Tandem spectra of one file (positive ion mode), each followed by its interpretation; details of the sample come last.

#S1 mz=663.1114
663.116,1.00 C27H28NaO18+ precursor
487.085,0.45 C21H20NaO12+ (loss of C6H8O6)
488.088,0.12
303.050,0.06 C15H11O7+
325.032,0.02 C15H10NaO7+
485.068,0.02 C21H18NaO12+ (loss of C6H10O6)
465.102,0.02 C21H21O12+ (loss of C6H7NaO6)
151.039,0.02
489.089,0.02
501.066,0.02
247.061,0.01
399.027,0.01
658.002,0.01
387.029,0.01
486.073,0.01
Annotation: Likely formula C27H28O18 ([M+Na]+, ion C27H28NaO18+). Confidence 0.98. Eluted at 1.8 min.

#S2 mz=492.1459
191.034,1.00 C10H7O4+
208.060,0.40 C10H10NO4+
208.096,0.20 C11H14NO3+
360.107,0.20 C18H18NO7+ (loss of C5H8O4)
203.034,0.15 C11H7O4+
343.080,0.12 C18H15O7+ (loss of C5H11NO4)
342.097,0.11 C18H16NO6+ (loss of C5H10O5)
192.037,0.11
220.061,0.10 C11H10NO4+
191.070,0.09 C11H11O3+
123.044,0.08 C7H7O2+
325.070,0.06 C18H13O6+ (loss of C5H13NO5)
361.110,0.05
209.064,0.04
209.100,0.03
190.087,0.03
163.039,0.03
492.148,0.02 C23H26NO11+ precursor
Annotation: Likely formula C23H25NO11 ([M+H]+, ion C23H26NO11+). Confidence 0.92. Eluted at 1.6 min.

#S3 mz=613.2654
289.165,1.00 C14H25O6+
253.144,0.75 C14H21O4+
193.086,0.50 C11H13O3+
235.133,0.26 C14H19O3+
271.154,0.26 C14H23O5+
121.065,0.25 C8H9O+
217.123,0.23 C14H17O2+
271.060,0.21 C15H11O5+
290.168,0.17
175.112,0.16 C12H15O+
193.122,0.15 C12H17O2+
254.148,0.14
169.122,0.13 C10H17O2+
189.128,0.13 C13H17O+
199.112,0.12 C14H15O+
95.085,0.12 C7H11+
303.050,0.11 C15H11O7+
147.116,0.11 C11H15+
Annotation: The ion is C26H45O16+. Class: Fatty Acyls. Confidence 0.97. Eluted at 2.3 min.

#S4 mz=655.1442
317.066,1.00 C16H13O7+
479.119,0.26 C22H23O12+ (loss of C6H8O6)
318.069,0.17
302.042,0.08
655.151,0.07 C28H31O18+ precursor
480.122,0.06
113.023,0.03
493.096,0.02 C22H21O13+ (loss of C6H10O5)
319.070,0.02
285.039,0.02
Annotation: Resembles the [M+H]+ spectrum of Isorhamnetin-3,7-di-O-glucoside (COc1cc(-c2oc3cc(OC4OC(CO)C(O)C(O)C4O)cc(O)c3c(=O)c2OC2OC(CO)C(O)C(O)C2O)ccc1O, m/z 641.1712); the precursor differs by +O -H2. Likely C28H30O18, observed as [M+H]+. Most simply CH2 oxidized to a carbonyl, position undetermined. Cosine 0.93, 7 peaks. Eluted at 2.1 min.

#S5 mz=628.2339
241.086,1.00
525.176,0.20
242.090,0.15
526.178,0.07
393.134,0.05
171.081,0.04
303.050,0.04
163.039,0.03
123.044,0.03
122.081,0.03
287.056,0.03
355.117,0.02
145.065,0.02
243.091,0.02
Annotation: No annotation. Eluted at 2.2 min.

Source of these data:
Organism: Alchemilla alpina
Instrument: maXis
Preparation in this study: Aerial parts freeze-dried, then extracted three times with methanol; analysed by LC-MS on a maXis instrument.
This injection: material: aerial parts (freeze-dried); extract: methanol, 3 extractions; method: maXis LC-MS
Title: Alchemilla alpina aerial extract
